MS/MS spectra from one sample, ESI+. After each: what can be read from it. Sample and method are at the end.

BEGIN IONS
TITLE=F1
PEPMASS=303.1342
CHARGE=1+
303.1342 100 precursor
263.1392 75
132.1020 47 C6H14NO2+ (loss of C10H5NO2)
144.0656 21 C6H10NO3+ (loss of C10H9NO)
144.1020 19 C7H14NO2+ (loss of C9H5NO2)
172.0605 17 C7H10NO4+ (loss of C9H9N)
102.0550 15 C4H8NO2+
205.0974 8 C11H13N2O2+ (loss of C5H6O2)
257.1496 7
116.0707 6 C5H10NO2+ (loss of C11H9NO2)
188.0707 6 C11H10NO2+ (loss of C5H9NO2)
155.0817 5 C7H11N2O2+ (loss of C9H8O2)
275.0666 5
257.1860 4
120.0808 4
158.1177 4
262.0867 3
260.1400 3
213.1235 3
148.0606 3
129.1024 3
166.0864 3
128.1070 3
285.1236 3
136.0759 2
158.0967 2
229.0612 2
261.1236 2
END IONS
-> Tentative composition C16H19N2O4+. Estimated probability 0.58. Observed at 2.1 min.

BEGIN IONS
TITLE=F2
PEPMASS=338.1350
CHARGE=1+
154.0612 100 C6H8N3O2+ (loss of C9H12O4)
258.1240 93 C14H16N3O2+ (loss of CH4O4)
276.1346 74 C14H18N3O3+ (loss of CH2O3)
248.1396 63 C13H18N3O2+ (loss of C2H2O4)
230.1290 30 C13H16N3O+ (loss of C2H4O5)
232.1448 26 C13H18N3O+ (loss of C2H2O5)
108.0557 21 C5H6N3+
202.1340 16 C12H16N3+ (loss of C3H4O6)
338.1351 12 precursor
320.1248 11 C15H18N3O5+ (loss of H2O)
259.1277 10
204.1497 9 C12H18N3+ (loss of C3H2O6)
297.1212 9
110.0714 7 C5H8N3+
128.1071 7 C7H14NO+
120.0809 7
277.1386 7
249.1436 5
292.1300 5 C14H18N3O4+ (loss of CH2O2)
144.1021 5 C7H14NO2+ (loss of C8H6N2O4)
320.1978 4
274.1188 4 C14H16N3O3+ (loss of CH2O2 + H2O)
116.0707 4 C5H10NO2+
297.0536 4
141.0910 4 C8H13O2+ (loss of C7H7N3O4)
129.1022 4 C6H13N2O+
139.0755 4
146.0815 4
END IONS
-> Tentative composition C15H20N3O6+. Estimated probability 0.75. Observed at 2.2 min.

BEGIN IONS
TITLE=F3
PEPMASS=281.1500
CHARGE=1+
281.1497 100 precursor
235.1443 24 C13H19N2O2+ (loss of CH2O2)
193.1701 13 C12H21N2+ (loss of C2O4)
237.1600 10 C13H21N2O2+ (loss of CO2)
191.1545 10 C12H19N2+ (loss of C2H2O4)
121.0761 9 C7H9N2+ (loss of C7H12O4)
263.1395 4 C14H19N2O3+ (loss of H2O)
142.0864 3 C7H12NO2+ (loss of C7H9NO2)
136.0758 3 C8H10NO+ (loss of C6H11NO3)
120.0809 2
152.0708 2 C8H10NO2+ (loss of C6H11NO2)
122.0839 2
174.1279 2 C12H16N+ (loss of C2H5NO4)
108.0809 2 C7H10N+ (loss of C7H11NO4)
181.0973 2 C9H13N2O2+ (loss of C5H8O2)
236.1476 1
123.0805 1
239.0890 1
122.0601 1 C7H8NO+ (loss of C7H13NO3)
180.0657 1 C9H10NO3+ (loss of C5H11NO)
265.0973 1
123.0917 1 C7H11N2+ (loss of C7H10O4)
166.0865 1 C9H12NO2+ (loss of C5H9NO2)
129.1023 1 C6H13N2O+ (loss of C8H8O3)
135.0917 1 C8H11N2+ (loss of C6H10O4)
217.1339 1 C13H17N2O+ (loss of CH2O2 + H2O)
194.1733 1
210.0762 1
END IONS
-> Ion C14H21N2O4+, likely [M+H]+ of C14H20N2O4; structure open. Likely class: Carboxylic acids and derivatives. Estimated probability 0.96. Observed at 2.2 min.

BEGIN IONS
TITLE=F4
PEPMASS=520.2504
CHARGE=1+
225.1600 100 C12H21N2O2+
484.2296 95 C22H34N3O9+ (loss of 2 H2O)
112.0758 90 C6H10NO+
358.1976 58 C16H28N3O6+ (loss of C6H10O5)
211.1443 52 C11H19N2O2+
436.2083 51 C21H30N3O7+ (loss of CH8O4)
253.1549 47 C13H21N2O3+
235.1444 47 C13H19N2O2+
183.1494 44 C10H19N2O+
400.2083 40 C18H30N3O7+ (loss of C4H8O4)
309.1812 30 C16H25N2O4+
261.1450 28 C11H21N2O5+
337.1761 21 C17H25N2O5+ (loss of C5H13NO6)
232.1182 19 C10H18NO5+
466.2188 19 C22H32N3O8+ (loss of 3 H2O)
224.0920 15 C11H14NO4+
207.1494 15 C12H19N2O+
485.2328 15
179.1544 12 C11H19N2+
382.1978 12 C18H28N3O6+ (loss of C4H10O5)
197.1650 11 C11H21N2O+
502.2395 10 C22H36N3O10+ (loss of H2O)
214.1076 10 C10H16NO4+
196.0970 9 C10H14NO3+
226.1635 9
437.2117 8
129.1023 7 C6H13N2O+
359.2012 7
END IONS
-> Ion C22H38N3O11+, likely [M+H]+ of C22H37N3O11; structure open. Estimated probability 0.97. Observed at 2.3 min.

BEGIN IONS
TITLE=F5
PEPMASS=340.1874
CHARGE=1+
181.0973 100 C9H13N2O2+ (loss of C7H13NO3)
209.0923 83 C10H13N2O3+ (loss of C6H13NO2)
132.1021 74 C6H14NO2+
167.1545 10 C10H19N2+ (loss of C6H7NO5)
223.1444 10 C12H19N2O2+ (loss of C4H7NO3)
195.1493 10 C11H19N2O+ (loss of C5H7NO4)
229.1550 9 C11H21N2O3+ (loss of C5H5NO2)
182.1007 6
116.0708 5 C5H10NO2+
210.0961 4
120.0810 4
243.1707 4 C12H23N2O3+ (loss of C4H3NO2)
322.1767 4
340.1877 4 precursor
136.0759 4
197.1286 3
283.0715 3
279.2072 3
129.1025 2
182.0815 2
222.1370 2
166.0864 2
133.1053 2
110.0713 2
END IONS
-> Ion C16H26N3O5+, likely [M+H]+ of C16H25N3O5; structure open. Estimated probability 0.91. Observed at 2.3 min.
Possible structures for C16H25N3O5 [M+H]+ (probability): CCC(C)C(NC(=O)C1CCCN1C(=O)C1CCC(=O)N1)C(=O)O (in silico) 7% | CC(C)CC(NC(=O)C1CCCN1C(=O)C1CCC(=O)N1)C(=O)O (in silico) 4% | none of these 89%

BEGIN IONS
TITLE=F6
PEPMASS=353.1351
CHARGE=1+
166.0865 100 C9H12NO2+ (loss of C7H9NO5)
120.0809 82
175.0868 54 C10H11N2O+ (loss of C6H10O6)
309.1448 53 C15H21N2O5+ (loss of CO2)
291.1341 40 C15H19N2O4+ (loss of CH2O3)
160.0606 16 C6H10NO4+ (loss of C10H11NO3)
335.1240 16 C16H19N2O6+ (loss of H2O)
188.0555 13 C7H10NO5+ (loss of C9H11NO2)
189.1024 9 C11H13N2O+ (loss of C5H8O6)
169.0609 7 C7H9N2O3+ (loss of C9H12O4)
170.0449 7 C7H8NO4+ (loss of C9H13NO3)
353.1358 7 precursor
142.0500 6 C6H8NO3+
219.0768 6 C11H11N2O3+ (loss of C5H10O4)
121.0842 5
310.1476 5
217.0976 5 C12H13N2O2+ (loss of C4H8O5)
147.0917 4 C9H11N2+
207.1130 4 C11H15N2O2+ (loss of C5H6O5)
167.0897 4
144.0809 4 C10H10N+
273.1229 4 C15H17N2O3+ (loss of CH4O4)
292.1366 4
159.0919 4
329.0791 4
116.0706 4
176.0901 4
285.0902 3
END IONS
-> Ion C16H21N2O7+, likely [M+H]+ of C16H20N2O7; structure open. Likely class: Carboxylic acids and derivatives. Estimated probability 0.98. Observed at 2.4 min.
Possible structures for C16H20N2O7 [M+H]+ (probability): O=C(O)CCC(=O)NC(CO)C(=O)NC(Cc1ccccc1)C(=O)O (in silico) 12% | NC(COC(=O)CCC(=O)O)C(=O)NC(Cc1ccccc1)C(=O)O (in silico) 4% | none of these 84%

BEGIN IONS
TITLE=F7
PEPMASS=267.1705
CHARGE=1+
180.1384 100 C11H18NO+ (loss of C3H5NO2)
267.1705 87 precursor
221.1651 24 C13H21N2O+ (loss of CH2O2)
249.1600 11 C14H21N2O2+ (loss of H2O)
181.1417 5
124.0758 5 C7H10NO+ (loss of C7H13NO2)
221.1077 4
248.0919 4
239.1180 4
123.0804 2
113.9637 2
END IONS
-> The ion is C14H23N2O3+. Estimated probability 0.99. Observed at 2.5 min.

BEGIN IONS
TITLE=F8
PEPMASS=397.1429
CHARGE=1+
122.0601 100 C7H8NO+
166.0865 68 C9H12NO2+
232.0640 60 C9H14NO4S+ (loss of C9H11NO2)
120.0809 57
231.1130 56 C13H15N2O2+ (loss of C5H10O4S)
211.1443 38 C11H19N2O2+ (loss of C7H6O4S)
253.9987 35 C9H6N2O5S+•
243.1131 30 C14H15N2O2+ (loss of C4H10O4S)
116.0707 25 C5H10NO2+
189.1236 24 C8H17N2O3+
143.1180 23 C7H15N2O+
204.0692 20 C8H14NO3S+ (loss of C10H11NO3)
186.0585 18 C8H12NO2S+
209.0922 17 C10H13N2O3+ (loss of C8H12O3S)
146.0637 15 C6H12NOS+
136.0757 14 C8H10NO+
351.1368 13 C17H23N2O4S+ (loss of CH2O2)
129.1023 13 C6H13N2O+
269.1289 13 C16H17N2O2+ (loss of C2H8O4S)
166.0499 13 C8H8NO3+
220.0639 12 C8H14NO4S+ (loss of C10H11NO2)
144.0810 12 C10H10N+
178.0864 12 C10H12NO2+
214.0538 11 C9H12NO3S+ (loss of C9H13NO3)
277.1184 11 C14H17N2O4+ (loss of C4H8O2S)
132.0809 11 C9H10N+
313.1197 11 C17H17N2O4+ (loss of CH8O2S)
168.0656 11 C8H10NO3+
END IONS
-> Ion C18H25N2O6S+, likely [M+H]+ of C18H24N2O6S; structure open. Likely class: Carboxylic acids and derivatives. Estimated probability 0.97. Observed at 2.5 min.

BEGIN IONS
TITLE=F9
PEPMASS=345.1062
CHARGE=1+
345.1062 100 precursor
198.0374 87 C6H9NNaO5+ (loss of C9H9NO)
245.0899 38 C11H14N2NaO3+ (loss of C4H4O3)
247.1080 11 C13H15N2O3+ (loss of C2H3NaO3)
199.0398 8
116.0707 7 C5H10NO2+
199.1805 4
193.0862 4 C11H13O3+ (loss of C4H5N2NaO3)
263.0917 4 C14H15O5+ (loss of CH3N2NaO)
300.0868 4
188.0686 4 C9H11NNaO2+ (loss of C6H7NO4)
229.0976 3
217.0500 3
246.0932 3
201.1025 3
327.1344 3
130.0650 2
129.0699 2
327.1136 2
140.1072 2
248.1118 2
129.1022 2
END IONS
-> Ion C15H18N2NaO6+, likely [M+Na]+ of C15H18N2O6; structure open. Likely class: Carboxylic acids and derivatives. Another ion of the same compound would help confirm this. Estimated probability 0.93. Observed at 2.5 min.

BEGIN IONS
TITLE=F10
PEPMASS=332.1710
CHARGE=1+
270.1703 100 C14H24NO4+ (loss of CH2O3)
196.1334 62 C11H18NO2+ (loss of C4H8O5)
268.1546 57 C14H22NO4+ (loss of CH2O2 + H2O)
240.1233 50 C12H18NO4+ (loss of C3H8O3)
168.1385 45 C10H18NO+ (loss of C5H8O6)
222.1128 40 C12H16NO3+ (loss of C3H10O4)
296.1497 22 C15H22NO5+ (loss of 2 H2O)
139.0391 19 C7H7O3+ (loss of C8H19NO4)
194.1177 14 C11H16NO2+ (loss of C4H10O5)
166.0501 13 C8H8NO3+ (loss of C7H18O4)
173.1286 12
271.1740 11
197.0811 10 C10H13O4+ (loss of C5H13NO3)
287.1758 9
167.0341 9 C8H7O4+ (loss of C7H19NO3)
169.0862 7 C9H13O3+ (loss of C6H13NO4)
113.0598 5 C6H9O2+
269.1581 5
120.0809 4
140.0707 4
288.1801 4
197.1368 4
252.1597 4
241.1264 3
138.0551 3
315.1338 3
168.0655 3
129.1024 3
END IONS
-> Ion C15H26NO7+, likely [M+H]+ of C15H25NO7; structure open. Estimated probability 0.99. Observed at 2.5 min.

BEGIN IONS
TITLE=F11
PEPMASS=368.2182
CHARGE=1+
213.1235 100 C10H17N2O3+ (loss of C8H13NO2)
225.1599 27 C12H21N2O2+ (loss of C6H9NO3)
112.0758 27 C6H10NO+
116.0707 14 C5H10NO2+
253.1548 11 C13H21N2O3+ (loss of C5H9NO2)
327.1133 9
253.9986 8
214.1270 7
345.1240 5
166.0865 4 C9H12NO2+
197.1649 4 C11H21N2O+ (loss of C7H9NO4)
120.0809 4
368.2176 4 precursor
235.1445 3
136.0758 3
226.1638 3
128.1071 3
207.1493 2
179.1544 2
159.0920 2
317.1286 2
229.1549 2
END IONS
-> Ion C18H30N3O5+, likely [M+H]+ of C18H29N3O5; structure open. Likely class: Polypeptides. Estimated probability 0.98. Observed at 2.5 min.

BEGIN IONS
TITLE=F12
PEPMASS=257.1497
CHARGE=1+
215.1393 100 C10H19N2O3+ (loss of C2H2O)
257.1497 19 precursor
240.1233 17 C12H18NO4+ (loss of NH3)
222.1127 12 C12H16NO3+ (loss of H2O + NH3)
168.1384 11 C10H18NO+ (loss of C2H3NO3)
139.0391 11 C7H7O3+ (loss of C5H14N2O)
126.0550 10 C6H8NO2+ (loss of C6H13NO2)
211.1443 10 C11H19N2O2+ (loss of CH2O2)
169.1337 9 C9H17N2O+ (loss of C3H4O3)
194.1177 8 C11H16NO2+ (loss of CH5NO2)
239.1391 7 C12H19N2O3+ (loss of H2O)
216.1428 7
196.1333 5 C11H18NO2+ (loss of CH3NO2)
166.0500 4
144.1020 4
167.0340 4
198.1126 3
170.1178 3
END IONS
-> The ion is C12H21N2O4+. Likely class: Carboxylic acids and derivatives. Estimated probability 0.92. Observed at 2.5 min.

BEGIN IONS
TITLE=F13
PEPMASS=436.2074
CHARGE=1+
227.1393 100 C11H19N2O3+
183.1494 47 C10H19N2O+
225.1236 38 C11H17N2O3+
156.1023 35 C8H14NO2+
223.1442 32 C12H19N2O2+
120.0809 28
136.0758 28 C8H10NO+
167.1545 28 C10H19N2+
182.0813 23 C9H12NO3+
112.1121 21 C7H14N+
129.1023 20 C6H13N2O+
211.1444 19 C11H19N2O2+
279.1342 19 C14H19N2O4+ (loss of C7H11NO3)
195.1493 18 C11H19N2O+
116.0707 18 C5H10NO2+
199.1441 17 C10H19N2O2+
244.1293 17 C10H18N3O4+ (loss of C11H12O3)
322.1879 17 C17H26N2O4+•
263.1394 13 C14H19N2O3+ (loss of C7H11NO4)
436.2102 13 precursor
110.0715 13 C5H8N3+
184.1331 13 C10H18NO2+
166.0865 13 C9H12NO2+
182.1175 12 C10H16NO2+
130.0865 12 C6H12NO2+
255.1336 12 C12H19N2O4+ (loss of C9H11NO3)
209.1286 11 C11H17N2O2+
146.0603 10 C9H8NO+
END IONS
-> Ion C21H30N3O7+, likely [M+H]+ of C21H29N3O7; structure open. Estimated probability 0.95. Observed at 2.5 min.

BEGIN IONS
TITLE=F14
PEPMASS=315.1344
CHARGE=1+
315.1342 100 precursor
269.1287 35 C16H17N2O2+ (loss of CH2O2)
227.1545 23 C15H19N2+ (loss of C2O4)
271.1443 18 C16H19N2O2+ (loss of CO2)
225.1389 15 C15H17N2+ (loss of C2H2O4)
121.0761 11 C7H9N2+ (loss of C10H10O4)
131.0493 10 C9H7O+ (loss of C8H12N2O3)
130.0653 8 C9H8N+ (loss of C8H11NO4)
149.0599 6 C9H9O2+ (loss of C8H10N2O2)
270.1325 4
120.0808 4
103.0543 3 C8H7+
140.0706 3 C7H10NO2+ (loss of C10H9NO2)
167.0817 3 C8H11N2O2+ (loss of C9H8O2)
122.0839 3
176.0708 2 C10H10NO2+ (loss of C7H9NO2)
105.0701 2 C8H9+
228.1580 2
174.0551 2 C10H8NO2+ (loss of C7H11NO2)
108.0809 2 C7H10N+
146.0602 2 C9H8NO+ (loss of C8H11NO3)
297.1448 2
272.1475 2
215.1394 2
223.1235 2 C15H15N2+ (loss of C2H4O4)
107.0492 2 C7H7O+
112.0757 1 C6H10NO+
116.0707 1 C5H10NO2+ (loss of C12H9NO2)
END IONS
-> Ion C17H19N2O4+, likely [M+H]+ of C17H18N2O4; structure open. Estimated probability 0.85. Observed at 2.5 min.

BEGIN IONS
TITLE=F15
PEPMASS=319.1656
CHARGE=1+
126.0915 100 C7H12NO+ (loss of C10H11NO3)
319.1656 24 precursor
222.1127 11 C12H16NO3+ (loss of C5H7NO)
301.1549 11 C17H21N2O3+ (loss of H2O)
273.1600 7 C16H21N2O2+ (loss of CH2O2)
166.0865 7 C9H12NO2+ (loss of C8H11NO2)
231.1131 6 C13H15N2O2+ (loss of C4H8O2)
205.0974 5 C11H13N2O2+ (loss of C6H10O2)
120.0809 5
188.0708 5 C11H10NO2+ (loss of C6H13NO2)
176.1072 4 C11H14NO+ (loss of C6H9NO3)
127.0946 4
277.1187 3
302.1596 2
160.1123 2
END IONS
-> Ion C17H23N2O4+, likely [M+H]+ of C17H22N2O4; structure open. Likely class: Carboxylic acids and derivatives. Estimated probability 0.97. Observed at 2.6 min.

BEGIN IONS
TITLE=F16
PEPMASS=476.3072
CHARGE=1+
133.0861 100 C6H13O3+
198.0763 34 C9H12NO4+
177.1124 30 C8H17O4+
169.1338 20
197.1286 14
120.0809 9
281.1136 8
459.2808 8 C20H43O11+ (loss of NH3)
116.0708 5
221.1389 4 C10H21O5+
170.0814 4 C8H12NO3+
134.0894 4
131.0704 4 C6H11O3+
185.0923 3
129.1024 3
199.0799 3
263.1393 2
175.0966 2
415.2544 2
110.0714 2
199.1807 2
239.1494 2
END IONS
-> The ion is C20H46NO11+. Estimated probability 0.97. Observed at 2.6 min.

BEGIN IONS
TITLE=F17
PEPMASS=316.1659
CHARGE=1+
316.1660 100 precursor
195.0766 12 C9H11N2O3+ (loss of C8H11N)
156.1385 11 C9H18NO+ (loss of C8H4N2O2)
270.1605 11 C16H20N3O+ (loss of CH2O2)
298.1188 3
140.1070 2 C8H14NO+ (loss of C9H8N2O2)
271.1444 2 C16H19N2O2+ (loss of CH3NO)
157.1418 2
132.1019 2 C6H14NO2+ (loss of C11H8N2O)
240.1230 2
271.1651 2
158.1177 2 C8H16NO2+ (loss of C9H6N2O)
299.1389 2 C17H19N2O3+ (loss of NH3)
215.1395 2
184.0604 2
253.1183 2
125.0709 1 C6H9N2O+ (loss of C11H13NO2)
169.0972 1 C8H13N2O2+ (loss of C9H9NO)
120.0808 1
276.1674 1
201.1027 1 C12H13N2O+ (loss of C5H9NO2)
102.0551 1 C4H8NO2+
168.0893 1
248.0558 1
271.2018 1
131.0493 1 C9H7O+ (loss of C8H15N3O2)
174.0549 1 C10H8NO2+ (loss of C7H14N2O)
130.0652 1 C9H8N+ (loss of C8H14N2O3)
END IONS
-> Ion C17H22N3O3+, likely [M+H]+ of C17H21N3O3; structure open. Estimated probability 0.80. Observed at 2.6 min.

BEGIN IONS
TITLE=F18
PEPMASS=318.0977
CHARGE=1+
238.0865 100 C15H12NO2+ (loss of CH4O4)
282.0764 79 C16H12NO4+ (loss of 2 H2O)
300.0869 51 C16H14NO5+ (loss of H2O)
264.0658 33 C16H10NO3+ (loss of 3 H2O)
184.0970 19
272.0920 12 C15H14NO4+ (loss of CH2O2)
144.0445 11 C9H6NO+ (loss of C7H10O5)
255.1130 10
239.0898 8
211.0755 8 C14H11O2+ (loss of C2H5NO4)
283.0797 7
265.0498 7 C16H9O4+ (loss of 2 H2O + NH3)
126.0914 6
239.0708 6 C15H11O3+ (loss of CH5NO3)
182.0450 6 C8H8NO4+ (loss of C8H8O2)
236.0709 6 C15H10NO2+ (loss of CH6O4)
301.0905 5
271.2018 5
158.1178 5
254.0815 5 C15H12NO3+ (loss of CH2O2 + H2O)
261.0872 5
136.0394 4 C7H6NO2+ (loss of C9H10O4)
283.0605 4
166.0865 4
205.0974 3
210.0917 3
188.0709 3
256.0969 3
END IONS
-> Ion C16H16NO6+, likely [M+H]+ of C16H15NO6; structure open. Estimated probability 0.93. Observed at 2.7 min.

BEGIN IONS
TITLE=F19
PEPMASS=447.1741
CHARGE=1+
327.1318 100 C16H20N2NaO4+ (loss of C4H8O4)
447.1743 58 precursor
309.1212 42 C16H18N2NaO3+ (loss of C4H10O5)
285.1212 36 C14H18N2NaO3+ (loss of C6H10O5)
300.2032 26
188.0682 12 C9H11NNaO2+
328.1350 11
253.1662 11
180.0633 9 C7H11NNaO3+
254.1004 8 C10H17NNaO5+ (loss of C10H11NO3)
300.1056 6 C11H19NNaO7+ (loss of C9H9NO)
120.0809 5
143.0314 5 C4H8NaO4+
183.1493 4 C10H19N2O+
282.1927 4
310.1240 4
429.1663 4
129.1023 3
369.1423 3
232.1185 3
263.1396 3
286.1252 3
322.1874 3
136.0761 3
110.0719 3
201.1241 3
237.1366 3
282.0956 3
END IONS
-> Ion C20H28N2NaO8+, likely [M+Na]+ of C20H28N2O8; structure open. Likely class: Carboxylic acids and derivatives. Estimated probability 0.97. Observed at 2.7 min.

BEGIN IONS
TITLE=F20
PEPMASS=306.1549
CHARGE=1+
144.1021 100 C7H14NO2+ (loss of C6H10O5)
306.1551 88 precursor
288.1446 58 C13H22NO6+ (loss of H2O)
218.1391 50 C10H20NO4+ (loss of C3H4O3)
182.1178 20 C10H16NO2+ (loss of C3H8O5)
200.1283 20 C10H18NO3+ (loss of C3H6O4)
242.1390 18 C12H20NO4+ (loss of CH2O2 + H2O)
228.1233 18 C11H18NO4+ (loss of C2H6O3)
260.1499 17 C12H22NO5+ (loss of CH2O2)
120.0809 17
132.0809 17 C9H10N+ (loss of C4H14O7)
288.0873 16
166.0866 7 C9H12NO2+ (loss of C4H12O5)
284.0984 7
140.1072 6 C8H14NO+ (loss of C5H10O6)
256.1034 5
289.1475 4
145.1054 4
186.1132 4 C9H16NO3+ (loss of C4H8O4)
266.0880 4
232.0820 4
226.1448 4
261.1615 3
132.1019 3
238.0929 3
130.0653 3
212.1136 3
127.0391 3
END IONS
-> Ion C13H24NO7+, likely [M+H]+ of C13H23NO7; structure open. Estimated probability 0.86. Observed at 2.8 min.

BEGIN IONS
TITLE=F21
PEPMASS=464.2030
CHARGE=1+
344.1609 100 C18H22N3O4+ (loss of C4H8O4)
112.0758 99 C6H10NO+
428.1821 65 C22H26N3O6+ (loss of 2 H2O)
302.1502 38 C16H20N3O3+ (loss of C6H10O5)
345.1643 11
298.1554 9 C17H20N3O2+ (loss of C5H10O6)
429.1853 9
232.1182 7 C10H18NO5+
326.1502 6 C18H20N3O3+ (loss of C4H10O5)
205.0974 6 C11H13N2O2+
214.1076 5 C10H16NO4+
196.0970 4 C10H14NO3+
380.1609 4 C21H22N3O4+ (loss of CH8O4)
283.1082 4
303.1537 3
410.1717 3
113.0791 3
224.0919 3
188.0708 3
446.1924 2
247.1081 2
END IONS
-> Ion C22H30N3O8+, likely [M+H]+ of C22H29N3O8; structure open. Estimated probability 0.96. Observed at 2.8 min.

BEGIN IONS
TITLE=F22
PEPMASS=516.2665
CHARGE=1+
298.1401 100 C13H20N3O5+
197.1286 69 C10H17N2O2+
341.1825 66 C15H25N4O5+ (loss of C7H13NO4)
241.1186 53 C11H17N2O4+
219.1343 49 C9H19N2O4+
254.1502 41 C12H20N3O3+
367.1617 30 C16H23N4O6+ (loss of C6H15NO3)
357.1774 29 C15H25N4O6+ (loss of C7H13NO3)
295.1768 28 C14H23N4O3+
258.1451 27 C11H20N3O4+
323.1715 26
313.1874 26 C14H25N4O4+
169.1338 23 C9H17N2O+
132.1021 23 C6H14NO2+
213.1234 23 C10H17N2O3+
173.1286 21 C8H17N2O2+
228.0979 20 C9H14N3O4+
454.2663 19 C21H36N5O6+ (loss of CH2O3)
408.2611 15
385.1719 12 C16H25N4O7+ (loss of C6H13NO2)
201.1235 11 C9H17N2O3+
200.1030 11 C8H14N3O3+
112.1122 10 C7H14N+
145.0609 9 C5H9N2O3+
339.1664 9
129.1024 9 C6H13N2O+
299.1430 9
182.0925 8 C8H12N3O2+
END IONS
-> Ion C22H38N5O9+, likely [M+H]+ of C22H37N5O9; structure open. Likely class: Carboxylic acids and derivatives. Estimated probability 0.97. Observed at 2.9 min.

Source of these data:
Organism or sample type: Lysinibacillus sp. YR326
Instrument: Q Exactive
Study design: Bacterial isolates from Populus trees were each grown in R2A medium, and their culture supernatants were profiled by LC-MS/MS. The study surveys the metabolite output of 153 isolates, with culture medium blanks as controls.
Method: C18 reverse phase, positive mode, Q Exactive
Material: culture supernatant
Medium: R2A
Extract: methanol-water (1:1)
Strain: Lysinibacillus sp. YR326
Study: Populus trees 153 microbial isolates
